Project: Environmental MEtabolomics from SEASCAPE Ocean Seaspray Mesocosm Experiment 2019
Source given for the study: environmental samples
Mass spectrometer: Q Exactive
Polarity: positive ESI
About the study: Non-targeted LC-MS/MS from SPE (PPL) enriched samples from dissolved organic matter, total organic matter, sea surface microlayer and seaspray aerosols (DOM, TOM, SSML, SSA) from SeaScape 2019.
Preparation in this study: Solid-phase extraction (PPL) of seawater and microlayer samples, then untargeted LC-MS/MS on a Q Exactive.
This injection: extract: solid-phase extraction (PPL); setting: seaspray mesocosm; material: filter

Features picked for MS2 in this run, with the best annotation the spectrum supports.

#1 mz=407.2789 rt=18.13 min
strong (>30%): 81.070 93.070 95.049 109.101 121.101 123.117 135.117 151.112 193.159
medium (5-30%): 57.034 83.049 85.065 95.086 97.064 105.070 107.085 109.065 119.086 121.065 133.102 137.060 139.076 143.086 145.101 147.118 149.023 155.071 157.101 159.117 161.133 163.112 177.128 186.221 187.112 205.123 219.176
The ion is C24H39O5+.
Assigned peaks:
193.159: C13H21O+
187.112: C13H15O+
177.128: C12H17O+
163.112: C11H15O+
161.133: C12H17+
159.117: C12H15+
157.101: C12H13+
155.071: C8H11O3+
151.112: C10H15O+
149.023: C8H5O3+
145.101: C11H13+
143.086: C11H11+
139.076: C8H11O2+
137.060: C8H9O2+
135.117: C10H15+
133.102: C10H13+
123.117: C9H15+
121.101: C9H13+
121.065: C8H9O+
119.086: C9H11+
109.101: C8H13+
109.065: C7H9O+
107.085: C8H11+
105.070: C8H9+
97.064: C6H9O+
95.086: C7H11+
95.049: C6H7O+
93.070: C7H9+
85.065: C5H9O+
83.049: C5H7O+
81.070: C6H9+
57.034: C3H5O+

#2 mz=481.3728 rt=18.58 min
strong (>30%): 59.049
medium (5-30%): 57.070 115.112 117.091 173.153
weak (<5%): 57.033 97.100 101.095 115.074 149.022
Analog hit: PPG (8) | CC(O)COC(C)COC(C)COC(C)COC(C)COC(C)COC(C)COC(C)CO | [M+H]+ | delta -1.9793 | +CH2 -O. Ion C25H53O8+, neutral C25H52O8. The formula is firmer than the structure.
Assigned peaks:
173.153: C10H21O2+
117.091: C6H13O2+
115.112: C7H15O+
115.074: C6H11O2+
101.095: C6H13O+
97.100: C7H13+
59.049: C3H7O+
57.070: C4H9+
57.033: C3H5O+

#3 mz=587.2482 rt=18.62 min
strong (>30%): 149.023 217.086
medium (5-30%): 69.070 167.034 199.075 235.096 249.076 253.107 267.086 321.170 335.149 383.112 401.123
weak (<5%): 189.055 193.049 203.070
Ion formula probably C31H39O11+.
Assigned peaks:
401.123: C21H21O8+
383.112: C21H19O7+
335.149: C18H23O6+
267.086: C13H15O6+
253.107: C13H17O5+
249.076: C13H13O5+
235.096: C13H15O4+
217.086: C13H13O3+
203.070: C12H11O3+
199.075: C13H11O2+
189.055: C11H9O3+
167.034: C8H7O4+
149.023: C8H5O3+
69.070: C5H9+

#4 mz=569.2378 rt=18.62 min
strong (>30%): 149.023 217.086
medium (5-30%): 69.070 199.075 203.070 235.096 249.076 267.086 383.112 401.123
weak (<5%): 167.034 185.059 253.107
Ion formula probably C31H37O10+.
Assigned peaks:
401.123: C21H21O8+
383.112: C21H19O7+
267.086: C13H15O6+
249.076: C13H13O5+
235.096: C13H15O4+
217.086: C13H13O3+
203.070: C12H11O3+
199.075: C13H11O2+
149.023: C8H5O3+
69.070: C5H9+

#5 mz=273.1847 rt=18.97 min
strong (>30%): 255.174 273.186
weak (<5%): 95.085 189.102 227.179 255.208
The ion is C18H25O2+.
Assigned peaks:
273.186: precursor
255.174: C18H23O+

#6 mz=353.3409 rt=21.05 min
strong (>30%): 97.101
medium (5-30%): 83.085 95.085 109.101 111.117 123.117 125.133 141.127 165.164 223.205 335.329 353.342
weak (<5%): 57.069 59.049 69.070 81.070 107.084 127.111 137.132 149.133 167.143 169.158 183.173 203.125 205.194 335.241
The ion is C23H45O2+.
Assigned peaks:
353.342: precursor
335.329: C23H43O+
223.205: C15H27O+
169.158: C11H21O+
165.164: C12H21+
141.127: C9H17O+
137.132: C10H17+
125.133: C9H17+
123.117: C9H15+
111.117: C8H15+
109.101: C8H13+
97.101: C7H13+
95.085: C7H11+
83.085: C6H11+
69.070: C5H9+
59.049: C3H7O+

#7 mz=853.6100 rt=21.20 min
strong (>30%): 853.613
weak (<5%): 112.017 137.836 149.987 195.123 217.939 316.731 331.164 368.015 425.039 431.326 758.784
No annotation.

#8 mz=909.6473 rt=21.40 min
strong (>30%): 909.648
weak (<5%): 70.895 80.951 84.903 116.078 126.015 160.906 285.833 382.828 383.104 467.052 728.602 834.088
Unassigned.

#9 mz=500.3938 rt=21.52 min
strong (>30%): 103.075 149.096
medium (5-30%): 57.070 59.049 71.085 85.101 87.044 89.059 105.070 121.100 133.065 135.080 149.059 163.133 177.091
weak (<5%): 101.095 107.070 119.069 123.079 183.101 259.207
The ion is C28H54NO6+.
Assigned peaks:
177.091: C11H13O2+
163.133: C8H19O3+
149.096: C10H13O+
149.059: C9H9O2+
135.080: C9H11O+
133.065: C9H9O+
121.100: C9H13+
105.070: C8H9+
103.075: C5H11O2+
87.044: C4H7O2+
85.101: C6H13+
71.085: C5H11+
59.049: C3H7O+
57.070: C4H9+

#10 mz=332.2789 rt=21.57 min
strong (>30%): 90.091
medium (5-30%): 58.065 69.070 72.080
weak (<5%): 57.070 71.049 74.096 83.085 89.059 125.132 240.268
Ion formula probably C18H38NO4+.
Assigned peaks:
125.132: C9H17+
90.091: C4H12NO+
72.080: C4H10N+
69.070: C5H9+
58.065: C3H8N+

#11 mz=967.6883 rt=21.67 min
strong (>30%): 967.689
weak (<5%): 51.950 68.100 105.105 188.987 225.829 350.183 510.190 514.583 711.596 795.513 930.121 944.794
No confident match or formula.

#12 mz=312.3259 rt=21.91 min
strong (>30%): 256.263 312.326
Likely formula C20H41NO ([M+H]+, ion C20H42NO+).
Assigned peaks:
312.326: precursor
256.263: C16H34NO+

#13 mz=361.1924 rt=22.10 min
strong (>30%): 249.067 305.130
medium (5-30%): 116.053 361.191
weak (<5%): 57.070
Likely formula C21H29O3P ([M+H]+, ion C21H30O3P+). Likely class: Benzene and substituted derivatives.
Assigned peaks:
361.191: precursor
305.130: C17H22O3P+
249.067: C13H14O3P+

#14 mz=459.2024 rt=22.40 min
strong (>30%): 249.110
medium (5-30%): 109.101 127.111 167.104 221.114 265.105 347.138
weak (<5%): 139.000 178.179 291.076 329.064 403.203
Likely formula C20H36O8S ([M+Na]+, ion C20H36NaO8S+).
Assigned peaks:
249.110: C12H18NaO4+
221.114: C11H18NaO3+
167.104: C8H16NaO2+
139.000: C4H4NaO4+
127.111: C8H15O+
109.101: C8H13+

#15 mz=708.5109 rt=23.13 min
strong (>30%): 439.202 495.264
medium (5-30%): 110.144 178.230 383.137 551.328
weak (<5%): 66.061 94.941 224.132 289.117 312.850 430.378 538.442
No annotation.

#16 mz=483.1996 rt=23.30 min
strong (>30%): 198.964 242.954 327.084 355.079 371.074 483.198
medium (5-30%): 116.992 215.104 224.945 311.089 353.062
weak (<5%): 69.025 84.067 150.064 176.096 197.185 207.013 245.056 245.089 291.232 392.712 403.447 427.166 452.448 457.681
Not annotated.

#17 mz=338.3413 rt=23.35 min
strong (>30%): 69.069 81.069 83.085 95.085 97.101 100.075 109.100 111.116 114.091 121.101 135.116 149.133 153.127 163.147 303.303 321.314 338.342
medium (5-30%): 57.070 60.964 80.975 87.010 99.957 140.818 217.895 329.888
Likely formula C22H43NO ([M+H]+, ion C22H44NO+). Likely class: Fatty Acyls.
Assigned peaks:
338.342: precursor
321.314: C22H41O+
303.303: C22H39+
163.147: C12H19+
153.127: C10H17O+
149.133: C11H17+
135.116: C10H15+
121.101: C9H13+
114.091: C6H12NO+
111.116: C8H15+
109.100: C8H13+
100.075: C5H10NO+
97.101: C7H13+
95.085: C7H11+
83.085: C6H11+
81.069: C6H9+
69.069: C5H9+
57.070: C4H9+
